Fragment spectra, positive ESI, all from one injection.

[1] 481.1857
83.0499 26 C5H7O+
251.1427 17
261.1270 10
275.1425 11
287.1443 17 C21H19O+
293.1543 11 C20H21O2+
295.1343 11 C19H19O3+
309.1481 12
315.1385 21 C22H19O2+
319.1332 12 C21H19O3+
329.1540 14 C23H21O2+
333.1483 15 C22H21O3+
343.1322 20
353.1743 15 C22H25O4+
357.1476 18
361.1422 23
375.1580 18
385.1428 20
389.1360 17
393.1703 13 C24H25O5+ loss of C3H4O3
403.1546 44 C25H23O5+ loss of C2H6O3
407.1495 16 C24H23O6+ loss of C3H6O2
417.1690 13
421.1652 62 C25H25O6+ loss of C2H4O2
431.1471 15
449.1592 23 C26H25O7+ loss of CH4O
463.1755 28 C27H27O7+ loss of H2O
481.1855 100 C27H29O8+ (precursor)
Annotation: The ion is C27H29O8+. Possibly formed in the source. Observed at 3.3 min.

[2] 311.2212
55.0551 12 C4H7+
67.0551 22 C5H7+
69.0706 9 C5H9+
79.0549 15 C6H7+
81.0705 23 C6H9+
83.0862 12 C6H11+
91.0547 11 C7H7+
93.0704 24 C7H9+
95.0496 30 C6H7O+
95.0860 35 C7H11+
105.0700 11 C8H9+
107.0858 14 C8H11+
109.0648 11 C7H9O+
109.1015 21 C8H13+
111.0443 17 C6H7O2+
111.0805 11 C7H11O+
119.0858 23 C9H11+
123.0809 12 C8H11O+
133.1013 17 C10H13+
137.0959 15 C9H13O+
145.1010 10 C11H13+
149.0961 10 C10H13O+
151.1115 10 C10H15O+
155.1066 28 C9H15O2+
163.1115 16 C11H15O+
223.1322 19
275.2006 31 C18H27O2+ loss of 2 H2O
293.2108 100 C18H29O3+ loss of H2O
Annotation: The ion is C18H31O4+. Observed at 3.7 min.

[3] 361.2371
81.0706 28 C6H9+
85.0654 53 C5H9O+
93.0702 21 C7H9+
95.0496 14 C6H7O+
95.0861 26 C7H11+
105.0703 23 C8H9+
107.0860 25 C8H11+
119.0858 30 C9H11+
131.0857 21 C10H11+
133.1014 26 C10H13+
145.1013 30 C11H13+
147.1167 23 C11H15+
157.1010 25 C12H13+
159.1167 22 C12H15+
171.1165 26 C13H15+
173.1324 15 C13H17+
183.1169 16 C14H15+
185.1328 14 C14H17+
199.1478 22 C15H19+
239.1793 20 C18H23+
241.1952 18 C18H25+
257.1904 30 C18H25O+
265.1960 21 C20H25+ loss of C2H8O4
283.2051 85
301.2162 100 C20H29O2+ loss of C2H4O2
311.2014 14 C21H27O2+ loss of CH6O2
343.2266 61 C22H31O3+ loss of H2O
361.2372 93 C22H33O4+ (precursor)
Annotation: The ion is C22H33O4+. Observed at 3.5 min.

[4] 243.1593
55.0552 10 C4H7+
57.0709 20 C4H9+
67.0552 17 C5H7+
69.0707 10 C5H9+
79.0551 8 C6H7+
81.0342 7 C5H5O+
81.0708 19 C6H9+
83.0862 10 C6H11+
85.1020 46 C6H13+
93.0705 10 C7H9+
95.0497 11 C6H7O+
95.0861 14 C7H11+
97.0654 22 C6H9O+
105.0704 11 C8H9+
109.0653 14 C7H9O+
109.1016 9 C8H13+
113.0603 21 C6H9O2+
113.0966 34 C7H13O+
123.0445 14 C7H7O2+
123.1173 14 C9H15+
141.0548 27 C7H9O3+
147.1171 15 C11H15+ loss of C2H8O4
151.1119 9 C10H15O+ loss of C3H8O3
165.1276 23 C11H17O+ loss of C2H6O3
179.1430 12 C12H19O+ loss of CH2O2 + H2O
181.1591 38 C12H21O+ loss of CH2O3
197.1537 24 C12H21O2+ loss of CH2O2
225.1485 100 C13H21O3+ loss of H2O
Annotation: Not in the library, but it fragments like 2-((1S)-1-Hydroxypentyl)-4-methoxy-2,3-dihydropyran-6-one (CCCCC(O)C1CC(OC)=CC(=O)O1) offset by +28.0313 = +C2H4. (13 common, 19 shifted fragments) So [M+H]+ of C13H22O4. The formula is firmer than the structure. Observed at 3.2 min.

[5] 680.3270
55.0552 43 C4H7+
83.0499 100 C5H7O+
119.0860 2
147.0806 2
173.0963 23 C12H13O+
187.1123 8 C13H15O+
189.0909 4
201.0911 17 C13H13O2+
215.1071 19 C14H15O2+
237.1275 6 C17H17O+
243.1025 5 C15H15O3+
251.1430 7 C18H19O+
265.1592 5 C19H21O+
275.1264 11
279.1382 2
283.1701 2
293.1543 7 C20H21O2+
311.1641 11 C20H23O3+
325.1799 6 C21H25O3+
353.1751 2
357.2071 5 C22H29O4+
371.1858 2
385.2016 8 C23H29O5+
403.2108 28
457.2597 9 C27H37O6+
467.2057 2
485.2573 30 C31H35NO4+•
585.2675 2
Annotation: The ion is C34H50NO13+. Observed at 3.3 min.

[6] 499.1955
81.0706 6 C6H9+
83.0497 8 C5H7O+
95.0499 6 C6H7O+
287.1424 6
315.1380 8 C22H19O2+
319.1346 8 C21H19O3+
329.1531 6
333.1485 7 C22H21O3+
343.1326 8
357.1493 9 C24H21O3+
361.1430 12 C23H21O4+
375.1577 10
389.1363 11
393.1669 10
403.1563 13 C25H23O5+ loss of C2H8O4
407.1457 9
417.1703 6 C26H25O5+ loss of CH6O4
421.1652 34 C25H25O6+ loss of C2H6O3
425.1596 6 C24H25O7+ loss of C3H6O2
431.1492 7 C26H23O6+ loss of CH8O3
435.1797 11 C26H27O6+ loss of CH2O2 + H2O
439.1774 19 C25H27O7+ loss of C2H4O2
449.1600 9 C26H25O7+ loss of CH6O2
453.1894 9
463.1735 20
467.1690 9
481.1862 30 C27H29O8+ loss of H2O
499.1964 100 C27H31O9+ (precursor)
Annotation: The ion is C27H31O9+. Observed at 3.3 min.

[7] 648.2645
55.0552 28 C4H7+
83.0498 100 C5H7O+
93.0704 4 C7H9+
101.0600 4
135.0807 2
151.0754 4 C9H11O2+
163.0755 5 C10H11O2+
173.0965 2
189.0915 4
201.0912 2
225.1276 2
333.1460 2
361.1434 4
373.1645 4 C21H25O6+
379.1526 2
389.1229 21 C20H21O8+
407.1508 4
417.1314 2
435.1422 2
449.1600 4
453.1528 4
467.1681 5
485.1817 8 C26H29O9+
495.1639 9
513.1745 16
531.1867 26 C27H31O11+
613.2316 3
631.2369 5
Annotation: Likely formula C32H38O13 ([M+NH4]+, ion C32H42NO13+). Observed at 3.3 min.

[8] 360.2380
55.0552 28 C4H7+
67.0551 69 C5H7+
69.0343 23 C4H5O+
69.0708 18 C5H9+
71.0500 18 C4H7O+
79.0550 89 C6H7+
81.0341 11 C5H5O+
81.0706 58 C6H9+
82.0420 21
83.0498 19 C5H7O+
83.0862 16 C6H11+
91.0548 100 C7H7+
93.0704 80 C7H9+
95.0498 19 C6H7O+
95.0862 32 C7H11+
105.0703 60 C8H9+
107.0859 39 C8H11+
109.0651 11 C7H9O+
109.1018 14 C8H13+
117.0702 23 C9H9+
119.0859 61 C9H11+
121.1014 11 C9H13+
131.0856 23 C10H11+
133.1013 27 C10H13+
143.0855 11 C11H11+
145.1012 16 C11H13+
147.1167 12 C11H15+
275.2008 12
Annotation: Likely formula C18H30O6 ([M+NH4]+, ion C18H34NO6+). Observed at 3.3 min.

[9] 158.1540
57.0709 13 C4H9+
79.0221 3
80.0253 1
102.0919 41 C5H12NO+ loss of C4H8
116.0056 1
116.1074 1
125.0029 1
158.1542 100 C9H20NO+ (precursor)
Annotation: Likely formula C9H19NO ([M+H]+, ion C9H20NO+). Observed at 3.1 min.

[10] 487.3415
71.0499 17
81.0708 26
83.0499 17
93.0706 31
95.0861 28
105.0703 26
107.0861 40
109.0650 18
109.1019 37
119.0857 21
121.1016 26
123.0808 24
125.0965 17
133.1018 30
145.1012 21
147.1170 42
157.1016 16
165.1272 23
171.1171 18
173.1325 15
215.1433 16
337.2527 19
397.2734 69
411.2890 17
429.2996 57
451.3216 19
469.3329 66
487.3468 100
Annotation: No confident match or formula. Observed at 3.1 min.

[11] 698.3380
55.0552 41 C4H7+
81.0704 4
83.0499 100 C5H7O+
87.0447 4
93.0704 8 C7H9+
99.0444 13 C5H7O2+
101.0601 12 C5H9O2+
105.0342 4
109.0652 4
119.0856 4
135.0806 4
145.1013 4
147.0802 4
149.0959 4
177.0915 4 C11H13O2+
279.1371 4
413.1964 5 C24H29O6+
421.1650 4
457.1855 12
473.2146 4
481.1797 7
499.1972 12
517.2075 4
531.2249 16
549.2309 13
559.2168 4
591.2791 51
649.2859 15 C33H45O13+ loss of CH7NO
Annotation: Likely formula C34H48O14 ([M+NH4]+, ion C34H52NO14+). Observed at 3.2 min.

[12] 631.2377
55.0552 35 C4H7+
81.0705 1
83.0498 100 C5H7O+
95.0496 1
109.0651 1
111.0436 1
129.0703 1
151.0751 1
251.1074 1
313.1072 1
333.1474 1
347.1255 1
361.1427 3
379.1545 1
389.1240 6 C20H21O8+
407.1460 3
411.1428 1
417.1327 1
425.1577 1
435.1458 3
449.1599 1
453.1552 4
467.1696 3
477.1543 3
485.1789 1
495.1624 7
513.1733 11
531.1882 3
Annotation: The ion is C32H39O13+. Another ion of the same compound would help confirm this. Observed at 3.4 min.

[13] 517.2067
81.0705 18 C6H9+
83.0498 55 C5H7O+
95.0496 19 C6H7O+
119.0857 21 C9H11+
123.0805 28 C8H11O+
125.0602 28 C7H9O2+
135.0805 20 C9H11O+
149.0961 25 C10H13O+
165.0912 25 C10H13O2+
173.0963 18 C12H13O+
185.0967 17 C13H13O+
291.1383 19 C20H19O2+
315.1378 19
333.1477 19
357.1484 18 C24H21O3+
361.1445 29
375.1589 22 C24H23O4+
379.1543 17 C23H23O5+
393.1690 34
403.1540 25 C25H23O5+
421.1644 40 C25H25O6+ loss of C2H8O4
439.1743 31
449.1612 21 C26H25O7+ loss of CH8O3
453.1894 31
467.1691 28
481.1841 50
499.1958 100 C27H31O9+ loss of H2O
517.2074 78 C27H33O10+ (precursor)
Annotation: Likely formula C27H32O10 ([M+H]+, ion C27H33O10+). Observed at 3.2 min.

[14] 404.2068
55.0553 1
57.0344 2
61.0293 2
69.0344 15 C4H5O+
79.0550 1
81.0342 1
83.0500 5 C5H7O+
85.0291 5 C4H5O2+
91.0550 2
93.0705 12 C7H9+
99.0448 2
105.0704 100 C8H9+
111.0447 4 C6H7O2+
119.0497 3
121.0652 45 C8H9O+
129.0550 6 C6H9O3+
147.0653 6 C6H11O4+
267.1227 6 C14H19O5+
387.1801 10 C22H27O6+ loss of NH3
Annotation: Likely formula C22H26O6 ([M+NH4]+, ion C22H30NO6+). Observed at 3.5 min.
Possible structures for C22H26O6 [M+NH4]+ (probability): Cc1ccc(C2OC3COC(c4ccc(C)cc4)OC3C(C(O)CO)O2)cc1 (47%); Cc1ccc(C2OCC(C(O)C(O)C3COC(c4ccc(C)cc4)O3)O2)cc1 (9%); Cc1ccccc1C1OC2COC(c3ccccc3C)OC2C(C(O)CO)O1 (4%); Cc1ccc(C2OCC(C3OC(c4ccc(C)cc4)OC3C(O)CO)O2)cc1 (3%); not listed (37%)

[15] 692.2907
55.0552 30 C4H7+
83.0499 100 C5H7O+
127.0756 5 C7H11O2+
135.0807 5 C9H11O+
155.0703 34 C8H11O3+
163.0754 6 C10H11O2+
175.0757 6 C11H11O2+
191.0697 8
345.1476 5
363.1586 6 C23H23O4+
373.1438 7 C24H21O4+
377.1412 4
391.1553 8 C24H23O5+
401.1384 7
409.1642 7 C24H25O6+
419.1495 10
437.1589 10 C25H25O7+
447.1452 8
451.1774 5 C26H27O7+
455.1712 10 C25H27O8+
465.1532 17
469.1842 7
479.1717 8
483.1662 11 C26H27O9+
497.1803 24 C27H29O9+
515.1915 26 C27H31O10+
557.2017 30 C29H33O11+
575.2128 19 C29H35O12+
Annotation: Likely formula C34H42O14 ([M+NH4]+, ion C34H46NO14+). Class: Prenol lipids. Observed at 3.4 min.

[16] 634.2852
55.0552 29 C4H7+
83.0499 100 C5H7O+
119.0492 4
119.0859 3
149.0957 4 C10H13O+
163.0755 3
165.0911 4
239.1432 5 C17H19O+
267.1374 3
291.1380 3
309.1482 4 C20H21O3+
359.1887 3
375.1598 5
379.1523 4
393.1695 5 C24H25O5+
403.1536 6
421.1644 9
435.1807 4
439.1729 7
449.1597 5
453.1898 6
467.1707 5
471.2008 6 C26H31O8+
481.1853 12
499.1960 30 C27H31O9+
517.2068 41 C27H33O10+
599.2496 11 C32H39O11+ loss of H2O + NH3
617.2590 8 C32H41O12+ loss of NH3
Annotation: Likely formula C32H40O12 ([M+NH4]+, ion C32H44NO12+). Observed at 3.2 min.

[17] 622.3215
53.0394 1
55.0551 31 C4H7+
83.0498 100 C5H7O+
107.0857 1
119.0860 2
123.0805 1
173.0957 4
187.1117 1
197.1180 1
201.0906 5
209.1328 1
215.1065 5 C14H15O2+
223.1490 1
243.1025 2
251.1432 2
265.1593 2
275.1261 2
279.1394 1
283.1711 2
293.1540 1
311.1645 3
325.1804 2
357.2069 2
371.1854 1
385.2009 3
403.2111 9 C23H31O6+
457.2567 3
485.2529 35 C28H37O7+
Annotation: Likely formula C32H44O11 ([M+NH4]+, ion C32H48NO11+). Observed at 3.8 min.

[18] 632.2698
55.0552 34 C4H7+
81.0706 2
83.0499 100 C5H7O+
345.1471 1
359.1283 1
369.0972 3
373.1425 4
377.1378 4
391.1547 5 C24H23O5+
401.1388 4
405.1323 2
409.1634 4
419.1488 9
433.1654 1
437.1609 8 C25H25O7+
447.1418 5
451.1746 5 C26H27O7+
455.1671 3
461.1575 5
465.1534 5
469.1855 3
479.1712 10
483.1629 3
497.1801 20 C27H29O9+
515.1909 14 C27H31O10+
597.2293 2
615.2430 3
632.2624 3
Annotation: Likely formula C32H38O12 ([M+NH4]+, ion C32H42NO12+). Observed at 3.2 min.

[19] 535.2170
149.0963 30 C10H13O+
165.0910 15 C10H13O2+
177.0913 35 C11H13O2+
329.1542 15
361.1424 21
375.1589 30 C24H23O4+
379.1537 19
385.1436 20 C25H21O4+
389.1379 16 C24H21O5+
393.1693 27 C24H25O5+
403.1535 42
407.1488 18 C24H23O6+
421.1649 55 C25H25O6+
425.1582 16
431.1489 26 C26H23O6+
435.1797 19 C26H27O6+
439.1762 41 C25H27O7+ loss of C2H8O4
449.1598 61 C26H25O7+ loss of CH10O4
453.1905 28 C26H29O7+ loss of CH6O4
463.1769 39 C27H27O7+ loss of H8O4
467.1685 60
471.2008 20 C26H31O8+ loss of CH2O2 + H2O
481.1855 85 C27H29O8+ loss of 3 H2O
485.1823 45 C26H29O9+ loss of CH6O2
499.1963 100 C27H31O9+ loss of 2 H2O
503.1917 23 C26H31O10+ loss of CH4O
517.2067 59 C27H33O10+ loss of H2O
535.2169 47 C27H35O11+ (precursor)
Annotation: Likely formula C27H34O11 ([M+H]+, ion C27H35O11+). Observed at 3.3 min.

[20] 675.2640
55.0552 41 C4H7+
83.0499 100 C5H7O+
127.0754 3
155.0702 14 C8H11O3+
163.0751 2
175.0754 2
185.0955 2
191.0703 4 C11H11O3+
251.1089 2
321.1487 2
345.1501 6 C23H21O3+
373.1437 5 C24H21O4+
391.1525 7
401.1382 6
409.1633 5
419.1472 7
429.1355 2
437.1607 10 C25H25O7+
447.1435 7
455.1703 5 C25H27O8+
465.1533 9
469.1867 2
479.1663 5
483.1636 7
497.1800 12 C27H29O9+
515.1923 8 C27H31O10+
557.2020 14 C29H33O11+
575.2117 5 C29H35O12+
Annotation: Likely formula C34H42O14 ([M+H]+, ion C34H43O14+). Class: Prenol lipids. Observed at 3.4 min.

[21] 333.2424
67.0550 3
79.0549 4 C6H7+
81.0707 6 C6H9+
83.0498 6 C5H7O+
93.0704 3
95.0862 7 C7H11+
97.0654 95 C6H9O+
105.0702 4 C8H9+
107.0861 5 C8H11+
109.0653 89 C7H9O+
119.0857 5 C9H11+
121.1012 4 C9H13+
123.0807 6 C8H11O+
131.0857 3
133.1011 4 C10H13+
135.1170 2
145.1010 4 C11H13+
147.1168 5 C11H15+
159.1169 4
171.1164 3
173.1327 3
185.1327 3
187.1483 1
211.1485 1
279.2109 5 C21H27+ loss of 3 H2O
297.2212 11 C21H29O+ loss of 2 H2O
315.2318 4 C21H31O2+ loss of H2O
333.2423 100 C21H33O3+ (precursor)
Annotation: The ion is C21H33O3+. Class: Steroids and steroid derivatives. Observed at 3.1 min.

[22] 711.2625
55.0552 2 C4H7+
83.0498 4 C5H7O+
162.9833 1
172.0375 1
210.8307 1
219.1002 1
245.1152 4 C13H18NaO3+
269.1151 6 C15H18NaO3+
285.1104 2
297.1893 1
341.1367 1
349.9991 1
351.1587 1
367.1525 1
425.1938 10 C23H30NaO6+
453.1907 1
484.4263 1
505.1869 1
507.2359 2
534.1468 1
551.1912 5
651.2412 40 C33H40NaO12+ loss of C2H4O2
705.9878 1
711.2620 100 C35H44NaO14+ (precursor)
Annotation: Likely formula C35H44O14 ([M+Na]+, ion C35H44NaO14+). Observed at 3.3 min.
Possible structures for C35H44O14 [M+Na]+ (probability): CC=C(C)C(=O)OC1CC(OC(C)=O)C2(C(=O)OC)COC3C2C12CCC(=O)C(O)C2C(C)(C12OC1(C)C1CC2OC2OC=CC21O)C3O (26%); C=C1C(C2(C)C(OC(C)=O)CC(=O)OC3(C)COC(=O)CC32)C(OC=O)C(OC(=O)C(O)C(C)CC)C2(C)C(c3ccoc3)CC(=O)C12O (5%); not listed (69%)

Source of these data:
Organism: Astrotrichilia valiandra
Acquired on: Q Exactive
Extract: ethyl acetate (100%)
Method: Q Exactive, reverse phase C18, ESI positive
Material: leaves
Data set: sdiv ecometabolomics toydataset
Keywords: ecometabolomics
